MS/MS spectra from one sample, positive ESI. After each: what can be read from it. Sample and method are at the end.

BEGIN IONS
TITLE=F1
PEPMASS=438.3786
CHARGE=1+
421.3540 100 C23H49O6+ (NH3 lost)
438.3813 61 C23H52NO6+ (precursor)
239.1495 30 C10H23O6+
377.3278 22 C21H45O5+ (C2H7NO lost)
435.3809 16
177.1120 5
394.3576 4
133.0863 4
89.0602 3
END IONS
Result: Ion C23H52NO6+, likely [M+NH4]+ of C23H48O6; structure open. Class: Organooxygen compounds. Retention 108 s.
Ranked candidates for C23H48O6 [M+NH4]+: 2-[2-[2-[2-(2-tridecoxyethoxy)ethoxy]ethoxy]ethoxy]ethanol, CCCCCCCCCCCCCOCCOCCOCCOCCOCCO, p=0.30; CCCCCCC(C)CCCCCOCCOCCOCCOCCOCCO (in silico), p=0.03; other, p=0.67

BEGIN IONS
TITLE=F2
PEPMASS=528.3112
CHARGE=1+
502.3754 100
387.2902 64 C25H39O3+
485.3479 60
528.3117 38 C27H47NO7P+ (precursor)
359.2047 19
430.4061 16
451.3626 14
502.2959 12 C25H45NO7P+ (C2H2 lost)
291.2332 11 C19H31O2+
461.1957 10
394.3374 9
247.2052 8 C17H27O+
430.3323 7 C27H44NO3+ (H3PO4 lost)
468.3838 7
165.0921 7 C10H13O2+
361.2729 7 C23H37O3+
443.2741 6
209.1208 6
510.3157 5
313.2827 4
468.1475 4
430.2882 4
269.0035 4
382.3477 4
271.1566 3
283.1731 3
383.1445 3
372.0574 3
END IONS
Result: LPE 22:5, C27H46NO7P, [M+H]+; lysophosphatidylethanolamine by its class-specific fragments. Retention 88 s.

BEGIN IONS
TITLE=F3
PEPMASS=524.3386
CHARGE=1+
184.0735 100 C5H15NO4P+
462.3002 44 C23H45NO6P+ (C2H6O2 lost)
185.0765 16
186.0782 12
444.2888 6 C23H43NO5P+ (C2H8O3 lost)
308.2977 6
465.2560 5
290.2859 5 C20H36N+
506.3537 4
321.2123 4
END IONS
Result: Ion C25H51NO8P+, likely [M+H]+ of C25H50NO8P; structure open. Class: Glycerophospholipids. Retention 100 s.

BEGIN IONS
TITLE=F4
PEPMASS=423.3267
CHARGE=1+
423.3278 100 C29H43O2+ (precursor)
165.0909 56 C10H13O2+
205.1227 16 C13H17O2+
231.1386 6 C15H19O2+
149.1320 6 C11H17+
273.1867 6 C18H25O2+
341.2495 5 C23H33O2+ (C6H10 lost)
81.0714 5
191.1067 5 C12H15O2+
203.1799 4 C15H23+
203.1075 3 C13H15O2+
217.1225 3 C14H17O2+
177.0914 3 C11H13O2+
405.3173 3 C29H41O+ (H2O lost)
137.1324 2 C10H17+
205.1949 2 C15H25+
149.0963 2 C10H13O+
95.0864 2
135.1170 2
137.0959 2
179.1064 2
299.2032 2
245.1552 2
163.1474 2
109.1015 2
259.2427 2
189.0916 2
219.1392 2
END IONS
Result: Ion formula probably C29H43O2+. Class: Prenol lipids. Retention 238 s.

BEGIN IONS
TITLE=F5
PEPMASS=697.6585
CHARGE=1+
360.3252 100 C22H43NNaO+
570.3208 46
630.3442 26
217.0185 19
673.5309 16
269.0033 14
184.0740 11
344.3542 10 C21H46NO2+
697.6507 10
311.0166 9
554.3592 9
673.4433 8
250.9951 5
311.0503 3
435.3440 2
END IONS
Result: Composition C44H86N2NaO2+; not identified further. This ion alone may not settle the call. Retention 272 s.

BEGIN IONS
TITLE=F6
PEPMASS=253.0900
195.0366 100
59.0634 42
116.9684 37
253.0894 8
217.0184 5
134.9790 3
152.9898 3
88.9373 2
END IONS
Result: No confident match or formula. Retention 155 s.

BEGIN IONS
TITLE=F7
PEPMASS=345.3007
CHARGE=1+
327.2918 100 C20H39O3+ (H2O lost)
253.2535 22 C17H33O+ (C3H8O3 lost)
345.3026 13 C20H41O4+ (precursor)
271.2650 6 C17H35O2+ (C3H6O2 lost)
57.0726 5
71.0870 4
95.0868 4
85.1023 3
283.2646 3
109.1016 2
81.0713 2
END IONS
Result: Composition C20H41O4+; not identified further. Class: Glycerolipids. Retention 188 s.

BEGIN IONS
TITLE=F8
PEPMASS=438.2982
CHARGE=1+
438.2999 100 C21H45NO6P+ (precursor)
266.2855 33 C18H36N+
284.2956 16 C18H38NO+
420.2893 14 C21H43NO5P+ (H2O lost)
414.3602 8
421.3545 5
364.2629 3 C18H39NO4P+ (C3H6O2 lost)
239.1499 3
395.2570 2
155.0107 1 C3H8O5P+
END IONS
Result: Level 3: C21H44NO6P | [M+H]+ | LPE O-16:1 or isomer. Compound class: ether lysophosphatidylethanolamine. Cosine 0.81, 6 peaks. Retention 117 s.

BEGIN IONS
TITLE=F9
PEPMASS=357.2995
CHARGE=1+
265.2522 100 C18H33O+ (C3H8O3 lost)
339.2900 84 C21H39O3+ (H2O lost)
357.3031 67 C21H41O4+ (precursor)
247.2419 67 C18H31+
135.1179 32 C10H15+
149.1341 26
69.0705 17 C5H9+
67.0564 14
55.0567 13
165.1638 11 C12H21+
163.1488 11 C12H19+
81.0696 11 C6H9+
95.0857 10 C7H11+
151.1447 8
79.0558 8
283.2618 8
177.1676 7
109.1013 7 C8H13+
121.1021 6 C9H13+
83.0881 6
139.1108 6
107.0890 5
59.0608 5
93.0717 5
97.1025 5 C7H13+
142.0915 5
191.1803 5 C14H23+
57.0725 4
END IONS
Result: [M+H]+ of MG 18:1, C21H40O4; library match, given at the level the spectrum supports. The chain is known only by its carbons and double bonds. Compound class: monoacylglycerol. Retention 167 s.

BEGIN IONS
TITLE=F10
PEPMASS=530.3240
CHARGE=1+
389.3077 100 C25H41O3+
421.3549 83
530.3251 51 C27H49NO7P+ (precursor)
438.3806 44
239.1490 17
438.1825 17
377.3286 8
435.3802 4
388.0831 3
END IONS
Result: Lipid: LPE 22:4 (C27H48NO7P, [M+H]+). Double-bond position and branching are not determined. Retention 108 s.

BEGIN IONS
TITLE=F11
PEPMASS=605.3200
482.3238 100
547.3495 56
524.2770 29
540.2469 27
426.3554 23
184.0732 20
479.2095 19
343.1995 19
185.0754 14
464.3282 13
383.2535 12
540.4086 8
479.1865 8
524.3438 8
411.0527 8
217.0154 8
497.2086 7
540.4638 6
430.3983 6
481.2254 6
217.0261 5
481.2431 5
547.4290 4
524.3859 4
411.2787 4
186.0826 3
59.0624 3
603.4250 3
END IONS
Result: Not annotated. Retention 77 s.

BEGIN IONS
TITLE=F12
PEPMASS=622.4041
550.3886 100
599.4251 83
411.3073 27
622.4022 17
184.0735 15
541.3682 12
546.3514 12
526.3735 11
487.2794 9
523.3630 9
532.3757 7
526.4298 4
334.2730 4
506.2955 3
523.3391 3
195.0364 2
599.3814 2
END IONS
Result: Not annotated. Retention 156 s.

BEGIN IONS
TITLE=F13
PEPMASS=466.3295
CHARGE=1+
466.3316 100 C23H49NO6P+ (precursor)
294.3174 36 C20H40N+
312.3281 17 C20H42NO+
448.3201 15 C23H47NO5P+ (H2O lost)
392.2947 4 C20H43NO4P+ (C3H6O2 lost)
423.2878 1 C21H44O6P+ (C2H5N lost)
155.0106 1
END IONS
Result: Ion C23H49NO6P+, likely [M+H]+ of C23H48NO6P; structure open. Class: Glycerophospholipids. Retention 170 s.

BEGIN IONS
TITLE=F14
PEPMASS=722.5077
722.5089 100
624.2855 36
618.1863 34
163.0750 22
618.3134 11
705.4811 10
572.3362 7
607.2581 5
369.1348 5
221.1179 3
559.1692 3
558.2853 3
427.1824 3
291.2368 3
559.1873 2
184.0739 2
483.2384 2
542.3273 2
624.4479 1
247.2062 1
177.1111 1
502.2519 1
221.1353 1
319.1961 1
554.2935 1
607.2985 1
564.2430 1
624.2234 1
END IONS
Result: Unknown. Retention 81 s.

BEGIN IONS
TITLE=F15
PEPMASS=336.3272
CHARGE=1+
336.3283 100 C22H42NO+ (precursor)
319.3015 62 C22H39O+ (NH3 lost)
301.2903 18 C22H37+ (H2O + NH3 lost)
95.0863 5 C7H11+
69.0717 4
81.0710 4 C6H9+
83.0863 3 C6H11+
109.1012 3 C8H13+
97.1021 3 C7H13+
147.1172 3 C11H15+
135.1166 3 C10H15+
55.0571 3
254.2499 3 C16H32NO+ (C6H10 lost)
67.0558 3
149.1322 3 C11H17+
161.1326 2
175.1478 2
240.2336 2
226.2184 2
163.1485 2
123.1171 2
184.1704 2
212.2017 2
219.2115 2
235.2438 2
189.1642 2
205.1963 2
137.1326 2
END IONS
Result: Composition C22H42NO+; not identified further. Retention 230 s.

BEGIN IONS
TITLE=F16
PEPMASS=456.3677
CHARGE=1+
439.3448 100 C26H47O5+ (NH3 lost)
351.3272 99 C23H43O2+
383.3315 81
456.3679 60 C26H50NO5+ (precursor)
333.3178 60 C23H41O+
361.3157 34
315.3072 31 C23H39+
365.3192 26
325.3327 22
335.3287 20
439.3178 18
325.2734 15 C20H37O3+
395.3527 15 C25H47O3+ (CH3NO2 lost)
421.3355 12
317.3181 10
379.3220 10 C24H43O3+ (C2H7NO2 lost)
439.2655 10
155.1068 9 C9H15O2+
239.1447 8 C17H19O+
189.1638 8 C14H21+
422.3641 8
137.1320 8 C10H17+
191.1748 8
313.2075 7
439.3903 7
161.1310 7
171.0654 7 C8H11O4+
343.2966 7
END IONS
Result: Ion C26H50NO5+, likely [M+NH4]+ of C26H46O5; structure open. Retention 241 s.
Ranked candidates for C26H46O5 [M+NH4]+: CCCCCCCCCCCCCCCCCC=C1CC(CO)(COC(C)=O)OC1=O, p=0.46; other, p=0.54

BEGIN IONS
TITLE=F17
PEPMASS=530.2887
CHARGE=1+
389.2718 100 C24H37O4+
530.2894 91 C26H45NO8P+ (precursor)
184.0735 69 C5H15NO4P+
520.3406 11
203.1790 6 C15H23+
269.2272 5 C20H29+
502.3281 4
157.0491 4 C7H9O4+
330.2809 4
103.0398 3
337.2702 3
END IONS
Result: Composition C26H45NO8P+; not identified further. Class: Glycerophospholipids. Retention 81 s.

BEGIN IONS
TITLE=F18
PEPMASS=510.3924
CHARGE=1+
510.3940 100 C26H57NO6P+ (precursor)
466.3315 42 C23H49NO6P+ (C3H8 lost)
294.3169 19 C20H40N+
312.3279 8 C20H42NO+
448.3206 7 C23H47NO5P+ (C3H10O lost)
184.0739 6 C5H15NO4P+
449.2427 4
104.1073 4 C5H14NO+
392.2949 2 C20H43NO4P+
493.4132 1
492.3470 1
END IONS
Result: Composition C26H57NO6P+; not identified further. Class: Glycerophospholipids. Retention 170 s.

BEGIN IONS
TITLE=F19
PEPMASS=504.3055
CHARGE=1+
504.3086 100 C23H48NNaO7P+ (precursor)
461.2660 82 C21H43NaO7P+ (C2H5N lost)
443.2545 16 C21H41NaO6P+ (C2H7NO lost)
341.3080 11
195.0035 4 C3H9NaO6P+
381.2993 2 C21H42NaO4+
502.7251 2
363.2953 2
145.9982 2 C2H6NNaO3P+
END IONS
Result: LPE 18:0, C23H48NO7P, [M+Na]+ (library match). Compound class: lysophosphatidylethanolamine. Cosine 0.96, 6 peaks. Retention 152 s.

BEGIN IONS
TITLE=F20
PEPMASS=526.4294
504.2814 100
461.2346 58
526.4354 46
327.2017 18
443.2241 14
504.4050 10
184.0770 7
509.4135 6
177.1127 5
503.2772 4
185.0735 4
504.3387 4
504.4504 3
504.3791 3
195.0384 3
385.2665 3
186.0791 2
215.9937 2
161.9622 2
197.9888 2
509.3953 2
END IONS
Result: Not annotated. Retention 173 s.

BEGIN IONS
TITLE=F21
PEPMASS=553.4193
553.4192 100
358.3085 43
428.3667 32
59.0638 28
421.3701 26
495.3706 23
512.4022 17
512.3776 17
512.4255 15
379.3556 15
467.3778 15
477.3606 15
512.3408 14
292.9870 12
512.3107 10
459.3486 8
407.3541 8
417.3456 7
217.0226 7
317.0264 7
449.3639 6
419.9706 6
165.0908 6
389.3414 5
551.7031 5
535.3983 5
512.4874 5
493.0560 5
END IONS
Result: No annotation. Retention 232 s.

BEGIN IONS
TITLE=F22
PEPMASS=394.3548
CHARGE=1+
377.3283 100 C21H45O5+ (NH3 lost)
195.1234 20 C8H19O5+
394.3560 19 C21H48NO5+ (precursor)
89.0606 4
391.3539 3
177.1122 3
133.0858 3
57.0722 2
71.0873 2
END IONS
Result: Ion C21H48NO5+, likely [M+NH4]+ of C21H44O5; structure open. Class: Organooxygen compounds. Retention 107 s.
Ranked candidates for C21H44O5 [M+NH4]+: 2-[2-[2-(2-tridecoxyethoxy)ethoxy]ethoxy]ethanol, CCCCCCCCCCCCCOCCOCCOCCOCCO, p=0.26; 2-[2-[2-[2-(11-methyldodecoxy)ethoxy]ethoxy]ethoxy]ethanol, CC(C)CCCCCCCCCCOCCOCCOCCOCCO, p=0.03; other, p=0.71

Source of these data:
Source: Rattus norvegicus
Preparation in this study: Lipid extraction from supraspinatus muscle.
Material: supraspinatus muscle
Health: rotator cuff tear
Time: 10 days after surgery
Setting: right shoulder
Project: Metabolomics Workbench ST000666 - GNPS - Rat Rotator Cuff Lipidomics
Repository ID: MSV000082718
